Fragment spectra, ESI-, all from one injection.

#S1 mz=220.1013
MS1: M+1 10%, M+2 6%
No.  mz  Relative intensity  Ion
1  59.013  221
2  60.993  153
3  70.030  116
4  71.014  225
5  73.029  312
6  73.040  396
7  79.957  9999
8  80.965  885  HO3S-
9  85.029  243
10  87.009  4221  C3H3O3-
11  88.040  138
12  89.024  129
13  94.030  130
14  94.981  114
15  99.045  224
16  129.019  266
17  147.030  1111
18  162.042  124
19  202.018  135
20  220.101  7074  C9H18NO3S- (precursor)
ID: C9H18NO3S- fits the precursor and fragments; [M-H]- of C9H19NO3S. Structure not assigned. RT 8.8 min. Energy setting: 77.

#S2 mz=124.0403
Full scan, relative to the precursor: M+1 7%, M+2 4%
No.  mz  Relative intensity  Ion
1  55.018  54
2  56.995  112
3  59.985  191
4  65.998  67  C3NO- (C3H6O lost)
5  66.035  101  C4H4N- (C2H2O2 lost)
6  67.019  127  C4H3O- (C2H3NO lost)
7  69.034  621  C4H5O- (C2HNO lost)
8  79.019  56
9  80.050  74  C5H6N- (CO2 lost)
10  81.022  549  C4H3NO-•
11  81.034  90  C5H5O- (HNCO lost)
12  82.030  253  C4H4NO- (C2H2O lost)
13  83.014  79  C4H3O2- (C2H3N lost)
14  94.030  203  C5H4NO- (CH2O lost)
15  95.014  413  C5H3O2- (CH3N lost)
16  95.038  189  C5H5NO-•
17  96.045  366  C5H6NO- (CO lost)
18  97.029  372  C5H5O2- (HCN lost)
19  109.017  1675  C5H3NO2-•
20  110.020  65
21  122.025  63
22  124.040  9999  C6H6NO2- (precursor)
ID: The ion is C6H6NO2-. RT 8.8 min. Energy setting: 77.

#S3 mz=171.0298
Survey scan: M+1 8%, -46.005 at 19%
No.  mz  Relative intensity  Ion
1  59.013  425  C2H3O2-
2  65.039  294
3  67.019  288
4  69.034  283
5  71.014  424  C3H3O2-
6  71.050  890  C4H7O- (C3O4 lost)
7  72.993  9999  C2HO3- (C5H6O2 lost)
8  73.996  273
9  74.024  395
10  75.009  3376  C2H3O3- (C5H4O2 lost)
11  79.957  1041
12  80.965  239
13  81.034  762  C5H5O- (C2H2O4 lost)
14  83.050  317
15  84.045  839
16  85.029  380
17  96.960  303
18  98.025  415
19  99.009  357
20  109.029  1263  C6H5O2- (CH2O3 lost)
21  109.066  248
22  112.016  289
23  112.040  449
24  125.024  659  C6H5O3- (CH2O2 lost)
25  126.056  798
26  127.040  535  C6H7O3- (CO2 lost)
27  139.004  323
28  171.030  4060  C7H7O5- (precursor)
ID: The ion is C7H7O5-. RT 8.4 min. Energy setting: 77.

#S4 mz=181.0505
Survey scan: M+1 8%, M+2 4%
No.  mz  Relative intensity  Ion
1  59.013  383
2  63.962  211
3  65.039  223
4  66.035  832
5  72.993  3686  C2HO3-
6  77.006  596
7  78.010  257
8  78.986  222
9  79.002  663
10  79.957  849
11  80.965  5234
12  91.055  271
13  92.050  453
14  93.034  426  C6H5O- (C3H4O3 lost)
15  94.030  1003
16  107.050  1528  C7H7O- (C2H2O3 lost)
17  108.045  3193
18  119.050  9999  C8H7O- (CH2O3 lost)
19  120.045  193
20  120.053  1041
21  122.061  184
22  124.040  893
23  135.045  1393  C8H7O2- (CH2O2 lost)
24  138.056  1055
25  152.035  814
26  163.040  4462  C9H7O3- (H2O lost)
27  164.044  415
28  181.050  762  C9H9O4- (precursor)
ID: The ion is C9H9O4-. RT 8.8 min. Energy setting: 77.

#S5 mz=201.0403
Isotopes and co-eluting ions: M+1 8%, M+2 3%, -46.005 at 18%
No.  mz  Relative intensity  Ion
1  59.013  735  C2H3O2-
2  69.034  595  C4H5O-
3  71.014  860  C3H3O2-
4  71.050  928  C4H7O-
5  72.045  840
6  72.993  2688  C2HO3-
7  73.029  652  C3H5O2-
8  79.957  3152
9  80.965  1758
10  82.030  937
11  83.014  952  C4H3O2-
12  83.050  2080  C5H7O-
13  84.045  909
14  85.029  612  C4H5O2-
15  87.009  9999  C3H3O3-
16  95.050  560  C6H7O-
17  96.045  520
18  97.029  953  C5H5O2-
19  98.025  703
20  99.045  556  C5H7O2-
21  100.040  591
22  111.045  1279  C6H7O2- (C2H2O4 lost)
23  113.024  982  C5H5O3- (C3H4O3 lost)
24  114.056  521
25  130.087  6039
26  138.056  618
27  139.040  1072  C7H7O3- (CH2O3 lost)
28  139.113  1871
ID: The ion is C8H9O6-. RT 9.1 min. Energy setting: 77.

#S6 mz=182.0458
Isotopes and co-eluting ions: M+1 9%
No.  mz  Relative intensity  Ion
1  63.962  647
2  66.035  1228  C4H4N-
3  78.986  845
4  79.002  348
5  79.957  1097
6  80.965  325
7  83.050  999  C5H7O- (C3HNO3 lost)
8  90.035  317
9  92.014  227
10  94.030  1653  C5H4NO- (C3H4O3 lost)
11  95.934  428
12  108.045  9999  C6H6NO- (C2H2O3 lost)
13  109.029  895  C6H5O2- (C2H3NO2 lost)
14  109.049  689
15  111.045  591  C6H7O2- (C2HNO2 lost)
16  123.056  247
17  124.016  238
18  124.040  4909  C6H6NO2- (C2H2O2 lost)
19  125.044  358
20  134.025  505  C7H4NO2- (CH4O2 lost)
21  136.040  312
22  138.056  663  C7H8NO2- (CO2 lost)
23  139.040  1959  C7H7O3- (HNCO lost)
24  139.051  392
25  152.035  4253  C7H6NO3- (CH2O lost)
26  153.039  406
27  165.019  335
28  182.045  322  C8H8NO4- (precursor)
ID: The ion is C8H8NO4-. RT 8.5 min. Energy setting: 77.

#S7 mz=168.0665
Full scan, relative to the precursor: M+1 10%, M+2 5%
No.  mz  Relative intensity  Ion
1  67.019  1077  C4H3O-
2  70.029  1163  C3H4NO- (C5H6O2 lost)
3  72.993  1494  C2HO3- (C6H9N lost)
4  79.957  4648
5  80.965  879
6  81.022  2566  C4H3NO-•
7  81.953  1352
8  82.030  1288  C4H4NO- (C4H6O2 lost)
9  82.961  823
10  84.045  1072  C4H6NO- (C4H4O2 lost)
11  94.030  992  C5H4NO- (C3H6O2 lost)
12  95.014  841  C5H3O2- (C3H7NO lost)
13  95.038  1943  C5H5NO-•
14  96.046  1382  C5H6NO- (C3H4O2 lost)
15  110.025  858  C5H4NO2- (C3H6O lost)
16  110.061  9999  C6H8NO- (C2H2O2 lost)
17  111.009  818  C5H3O3- (C3H7N lost)
18  121.017  1048
19  122.061  4577  C7H8NO- (CH2O2 lost)
20  123.045  3845  C7H7O2- (CH3NO lost)
21  123.056  3891
22  124.077  816  C7H10NO- (CO2 lost)
23  138.056  1405  C7H8NO2- (CH2O lost)
24  140.072  832  C7H10NO2- (CO lost)
25  150.056  2695  C8H8NO2- (H2O lost)
26  151.040  948  C8H7O3- (NH3 lost)
27  151.051  2326
28  168.066  2021  C8H10NO3- (precursor)
ID: The ion is C8H10NO3-. RT 8.9 min. Energy setting: 77.

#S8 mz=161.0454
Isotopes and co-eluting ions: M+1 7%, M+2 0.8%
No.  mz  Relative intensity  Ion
1  59.013  201
2  71.014  801  C3H3O2- (C3H6O3 lost)
3  71.050  124
4  73.029  837  C3H5O2- (C3H4O3 lost)
5  85.029  103
6  87.009  9999  C3H3O3- (C3H6O2 lost)
7  88.012  470
8  89.024  933  C3H5O3- (C3H4O2 lost)
9  99.045  1568  C5H7O2- (CH2O3 lost)
10  100.048  134
11  161.046  136  C6H9O5- (precursor)
ID: The ion is C6H9O5-. RT 8.9 min. Energy setting: 77.

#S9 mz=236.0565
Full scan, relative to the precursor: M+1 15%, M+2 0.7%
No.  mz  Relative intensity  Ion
1  66.035  190
2  67.019  119
3  69.034  1433  C4H5O-
4  73.029  103
5  79.957  386
6  80.965  351
7  81.953  121
8  84.045  506  C4H6NO-
9  85.029  159
10  94.030  554  C5H4NO-
11  106.981  177
12  108.021  174
13  108.976  134
14  117.019  136
15  122.025  1918  C6H4NO2-
16  123.033  2213  C6H5NO2-•
17  124.041  380
18  126.056  220
19  127.060  159
20  134.024  104
21  149.061  130
22  192.066  9999  C10H10NO3- (CO2 lost)
23  193.070  1164
24  236.058  333  C11H10NO5- (precursor)
ID: Ion C11H10NO5-, likely [M-H]- of C11H11NO5; structure open. RT 8.6 min. Energy setting: 77.

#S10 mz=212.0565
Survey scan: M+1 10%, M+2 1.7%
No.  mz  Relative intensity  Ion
1  67.019  915  C4H3O-
2  69.034  1145  C4H5O-
3  70.029  956  C3H4NO-
4  71.014  1332  C3H3O2-
5  79.957  3117
6  80.965  3842
7  81.022  1620  C4H3NO-•
8  82.961  2236
9  85.029  946  C4H5O2-
10  94.030  1195  C5H4NO-
11  95.014  1224  C5H3O2-
12  95.038  1924  C5H5NO-•
13  95.050  986  C6H7O-
14  96.046  986  C5H6NO-
15  110.025  961  C5H4NO2-
16  110.061  9999  C6H8NO-
17  111.045  2134  C6H7O2-
18  122.061  4130  C7H8NO- (C2H2O4 lost)
19  123.045  7670  C7H7O2- (C2H3NO3 lost)
20  124.077  983  C7H10NO- (C2O4 lost)
21  125.024  928  C6H5O3- (C3H5NO2 lost)
22  137.061  1402  C8H9O2- (CHNO3 lost)
23  138.056  2033  C7H8NO2- (C2H2O3 lost)
24  140.072  1166  C7H10NO2- (C2O3 lost)
25  150.056  3720  C8H8NO2- (CH2O3 lost)
26  151.040  999  C8H7O3- (CH3NO2 lost)
27  168.067  5283  C8H10NO3- (CO2 lost)
28  195.066  2355
ID: Ion C9H10NO5-, likely [M-H]- of C9H11NO5; structure open. RT 8.8 min. Energy setting: 77.

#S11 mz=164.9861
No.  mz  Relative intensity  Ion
1  59.013  351
2  63.962  108
3  64.970  287
4  65.998  133
5  79.957  3325
6  80.965  9999  HO3S- (C4H4O2 lost)
7  93.034  317
8  108.020  277
9  119.050  239
10  121.030  114
11  121.066  485
12  122.061  196
13  126.031  399
14  164.986  1222  C4H5O5S- (precursor)
ID: Ion C4H5O5S-, likely [M-H]- of C4H6O5S; structure open. RT 8.6 min. Energy setting: 77.
Ranked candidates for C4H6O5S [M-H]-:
- 5-oxooxolane-3-sulfonic acid, O=C1CC(S(=O)(=O)O)CO1: 20%
- 5-oxooxolane-2-sulfonic acid, O=C1CCC(S(=O)(=O)O)O1: 10%
- 2-oxooxolane-3-sulfonic acid, O=C1OCCC1S(=O)(=O)O: 4%
- something else: 66%

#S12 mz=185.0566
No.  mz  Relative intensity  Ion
1  59.013  5439  C2H3O2-
2  69.034  626  C4H5O-
3  71.014  1384  C3H3O2-
4  73.029  724  C3H5O2-
5  79.957  637
6  81.034  748  C5H5O-
7  83.050  633  C5H7O-
8  84.045  3933  C4H6NO-
9  85.066  660  C5H9O- (C2N2O3 lost)
10  93.034  909  C6H5O- (CH4N2O3 lost)
11  94.030  957  C5H4NO- (C2H5NO3 lost)
12  96.045  741  C5H6NO- (C2H3NO3 lost)
13  97.029  815  C5H5O2- (C2H4N2O2 lost)
14  102.056  592  C4H8NO2- (C3HNO2 lost)
15  109.029  774  C6H5O2- (CH4N2O2 lost)
16  111.020  1500  C4H3N2O2- (C3H6O2 lost)
17  111.045  568  C6H7O2- (CH2N2O2 lost)
18  112.040  9999  C5H6NO2- (C2H3NO2 lost)
19  113.044  571
20  122.061  742
21  123.045  974
22  124.040  7714  C6H6NO2- (CH3NO2 lost)
23  125.036  2036  C5H5N2O2- (C2H4O2 lost)
24  125.044  587
25  140.072  2807
26  155.035  859
27  167.035  1155
28  185.057  3808  C7H9N2O4- (precursor)
ID: The ion is C7H9N2O4-. RT 8.4 min. Energy setting: 77.

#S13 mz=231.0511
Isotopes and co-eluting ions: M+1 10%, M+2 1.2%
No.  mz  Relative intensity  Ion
1  59.013  1880  C2H3O2-
2  69.034  5092  C4H5O-
3  71.014  3137  C3H3O2-
4  73.029  2320  C3H5O2-
5  79.957  1693
6  83.050  3188  C5H7O-
7  85.029  5405  C4H5O2-
8  87.009  3498  C3H3O3-
9  87.045  2164  C4H7O2-
10  89.024  7646  C3H5O3-
11  95.050  1732  C6H7O-
12  97.029  9999  C5H5O2-
13  99.045  5209  C5H7O2-
14  109.029  2080  C6H5O2-
15  111.045  1653  C6H7O2-
16  113.024  2934  C5H5O3-
17  123.045  2854  C7H7O2-
18  124.017  1802  C6H4O3-•
19  125.024  3105  C6H5O3-
20  127.040  2210  C6H7O3-
21  129.056  1438  C6H9O3-
22  139.040  6371  C7H7O3- (C2H4O4 lost)
23  141.019  2286  C6H5O4- (C3H6O3 lost)
24  141.055  1335  C7H9O3- (C2H2O4 lost)
25  151.040  3825  C8H7O3- (CH4O4 lost)
26  173.034  1667
27  174.079  1810
28  231.051  5034  C9H11O7- (precursor)
ID: Ion C9H11O7-, likely [M-H]- of C9H12O7; structure open. RT 8.6 min. Energy setting: 77.

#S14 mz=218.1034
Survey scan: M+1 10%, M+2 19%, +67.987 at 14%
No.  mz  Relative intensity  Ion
1  59.013  687  C2H3O2-
2  69.034  237
3  70.030  377
4  71.014  2019  C3H3O2-
5  71.050  3271  C4H7O-
6  73.029  366
7  74.024  529
8  79.957  646
9  80.965  550
10  83.050  286
11  85.029  514
12  87.009  1074
13  87.045  442
14  88.040  9999  C3H6NO2-
15  89.044  360
16  99.009  572
17  99.045  1286  C5H7O2-
18  110.024  297
19  116.035  237  C4H6NO3-
20  116.072  1494  C5H10NO2-
21  127.040  260
22  129.103  615
23  140.035  433
24  146.082  6508  C6H12NO3- (C3H4O2 lost)
25  147.086  414
26  148.040  244
27  173.093  665
28  218.103  406  C9H16NO5- (precursor)
ID: Level 3: C9H17NO5 | [M-H]- | pantothenic acid or isomer | CC(C)(CO)C(O)C(=O)NCCC(=O)O. RT 8.7 min. Energy setting: 77.

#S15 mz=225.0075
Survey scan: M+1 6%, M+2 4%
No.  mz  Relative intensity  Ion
1  57.034  1063  C3H5O-
2  69.034  115
3  71.014  103
4  79.957  2702
5  80.965  9999  HO3S-
6  82.030  798
7  83.050  103
8  85.029  2563  C4H5O2-
9  86.033  155
10  96.960  170
11  97.029  102
12  99.045  455  C5H7O2-
13  106.981  264
14  113.024  2098  C5H5O3-
15  114.028  121
16  120.960  344
17  134.976  137
18  143.035  252
19  181.098  441
20  194.997  957  C5H7O6S- (CH2O lost)
21  206.998  119
22  225.007  1566  C6H9O7S- (precursor)
ID: Ion C6H9O7S-, likely [M-H]- of C6H10O7S; structure open. RT 9.0 min. Energy setting: 77.

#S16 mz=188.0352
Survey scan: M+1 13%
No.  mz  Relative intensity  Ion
1  59.013  109
2  72.993  120
3  79.957  108
4  83.050  208
5  87.009  301
6  98.025  210
7  114.056  151
8  116.050  1715  C8H6N- (C2O3 lost)
9  116.072  102
10  117.054  137
11  130.087  160
12  142.051  109
13  143.119  214
14  144.045  9999  C9H6NO- (CO2 lost)
15  145.049  1105
16  188.035  139  C10H6NO3- (precursor)
ID: Ion C10H6NO3-, likely [M-H]- of C10H7NO3; structure open. RT 8.8 min. Energy setting: 77.
Ranked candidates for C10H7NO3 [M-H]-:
- Kynurenic acid, O=C(O)c1cc(=O)c2ccccc2[nH]1: 13%
- 4-oxo-1H-quinoline-5-carboxylic acid, O=C(O)c1cccc2[nH]ccc(=O)c12: 6%
- 4-oxo-1H-quinoline-3-carboxylic acid, O=C(O)c1cnc2ccccc2c1O: 6%
- O=C(O)c1ccc(O)c2ncccc12: 5%
- something else: 70%

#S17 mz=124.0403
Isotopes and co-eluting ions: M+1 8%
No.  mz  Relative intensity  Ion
1  55.018  50
2  56.995  82
3  59.985  141
4  65.998  60
5  66.035  745  C4H4N- (C2H2O2 lost)
6  69.034  493  C4H5O- (C2HNO lost)
7  78.035  79  C5H4N- (CH2O2 lost)
8  80.050  111  C5H6N- (CO2 lost)
9  81.022  484  C4H3NO-•
10  81.034  131  C5H5O- (HNCO lost)
11  82.030  253  C4H4NO- (C2H2O lost)
12  83.014  106  C4H3O2- (C2H3N lost)
13  94.030  1597  C5H4NO- (CH2O lost)
14  95.014  150  C5H3O2- (CH3N lost)
15  95.038  181  C5H5NO-•
16  96.045  368  C5H6NO- (CO lost)
17  97.029  216  C5H5O2- (HCN lost)
18  107.050  180
19  108.021  66
20  109.017  1650  C5H3NO2-•
21  110.020  93
22  122.025  75
23  124.040  9999  C6H6NO2- (precursor)
ID: The ion is C6H6NO2-. RT 8.4 min. Energy setting: 77.

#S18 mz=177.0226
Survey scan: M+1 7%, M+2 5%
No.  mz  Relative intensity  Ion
1  59.013  937  C2H3O2-
2  69.034  457  C4H5O-
3  71.014  1199  C3H3O2-
4  72.993  3117  C2HO3-
5  73.011  3808  C3H5S-
6  73.029  1545  C3H5O2-
7  78.959  1442
8  79.957  3208
9  80.965  702  HO3S- (C6H8O lost)
10  81.034  9999  C5H5O- (CH4O3S lost)
11  82.038  613
12  85.029  1160  C4H5O2- (C2H4O2S lost)
13  87.009  521  C3H3O3- (C3H6OS lost)
14  87.045  2165  C4H7O2- (C2H2O2S lost)
15  89.024  3808  C3H5O3- (C3H4OS lost)
16  92.051  568
17  94.030  2118
18  96.960  2119  HO4S- (C6H8 lost)
19  99.045  1907  C5H7O2- (CH2O2S lost)
20  103.022  3840  C4H7OS- (C2H2O3 lost)
21  115.022  604  C5H7OS- (CH2O3 lost)
22  115.040  819  C5H7O3- (CH2OS lost)
23  117.019  1894  C4H5O4- (C2H4S lost)
24  119.050  760
25  125.024  519  C6H5O3- (H4OS lost)
26  134.061  1243
27  135.045  519
28  177.023  995  C6H9O4S- (precursor)
ID: Ion C6H9O4S-, likely [M-H]- of C6H10O4S; structure open. RT 8.7 min. Energy setting: 77.

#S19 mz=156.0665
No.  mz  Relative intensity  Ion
1  58.006  544
2  58.029  761  C2H4NO- (C5H6O2 lost)
3  59.013  300
4  69.034  479  C4H5O- (C3H5NO2 lost)
5  70.996  522
6  71.014  1189  C3H3O2- (C4H7NO lost)
7  79.957  853
8  80.965  641
9  83.050  424  C5H7O- (C2H3NO2 lost)
10  84.045  5019  C4H6NO- (C3H4O2 lost)
11  85.029  705  C4H5O2- (C3H5NO lost)
12  90.971  1134
13  93.035  335
14  95.014  563  C5H3O2- (C2H7NO lost)
15  95.050  1137  C6H7O- (CH3NO2 lost)
16  96.045  561  C5H6NO- (C2H4O2 lost)
17  111.045  638  C6H7O2- (CH3NO lost)
18  113.024  461  C5H5O3- (C2H5N lost)
19  114.056  9999  C5H8NO2- (C2H2O lost)
20  115.059  700
21  125.025  413  C6H5O3- (CH5N lost)
22  125.060  460
23  126.986  421
24  128.035  5493  C5H6NO3- (C2H4 lost)
25  129.039  413
26  137.061  359
27  153.056  846
28  156.066  1224  C7H10NO3- (precursor)
ID: The ion is C7H10NO3-. May be an in-source fragment. RT 8.7 min. Energy setting: 77.

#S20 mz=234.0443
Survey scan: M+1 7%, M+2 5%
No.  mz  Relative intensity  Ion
1  57.034  417  C3H5O-
2  59.013  698  C2H3O2-
3  71.014  399
4  72.993  173
5  73.029  273
6  75.009  197
7  79.957  9999
8  80.050  613  C5H6N-
9  80.965  4858  HO3S-
10  81.035  182
11  83.050  182
12  85.029  486  C4H5O2-
13  87.009  1307  C3H3O3-
14  89.024  223
15  94.030  183
16  96.045  194
17  99.045  704  C5H7O2-
18  106.981  9491  C2H3O3S-
19  108.045  868  C6H6NO-
20  114.056  208
21  124.040  180
22  125.036  356
23  126.056  9960  C6H8NO2-
24  127.059  632
25  174.023  174
26  191.082  187
27  220.147  347
28  234.044  7826  C8H12NO5S- (precursor)
ID: The ion is C8H12NO5S-. RT 8.6 min. Energy setting: 77.

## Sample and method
Source given for the study: Mus musculus
Acquired on: Thermo Q Exactive Orbitrap
Preparation in this study: Stool homogenized in 50% acetonitrile, extracted with cold methanol containing labelled internal standards; 10 uL injected on HILIC (ZIC-pHILIC) LC-MS, Q Exactive Orbitrap, full scan with polarity switching, 85-1275 m/z; IDEOM processing.
This injection: material: Feces; chromatography: HILIC; Merck SeQuant ZIC-pHILIC (150 x 2.1mm,5um)
Dataset: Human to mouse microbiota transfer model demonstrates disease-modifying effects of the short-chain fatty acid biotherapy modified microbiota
